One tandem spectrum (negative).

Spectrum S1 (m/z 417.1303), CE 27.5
59.014 8 C2H3O2-
68.014 10 C3H2NO-
72.009 12 C2H2NO2-
73.030 4 C3H5O2-
82.030 10 C4H4NO-
85.029 6 C4H5O2-
97.029 7 C5H5O2-
98.025 9 C4H4NO2-
99.057 5 C4H7N2O-
108.046 8 C6H6NO-
118.066 6 C8H8N-
124.040 7 C6H6NO2-
125.024 5 C6H5O3-
134.025 7 C7H4NO2-
142.051 10 C6H8NO3-
147.045 46 C9H7O2-
164.072 100 C9H10NO2-
247.109 19 C13H15N2O3- loss of C7H6O5
273.126 5
331.130 7 C17H19N2O5- loss of C3H2O3
373.141 16 C19H21N2O6- loss of CO2
417.131 4 precursor
What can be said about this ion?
Formula only (level 4): C20H22N2O8, [M-H]-.

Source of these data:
Organism listed for the study: Glycine max
Instrument: Q Exactive
Dataset: Reference metabolome of Glycine max, several tissues, redundant spectra removed
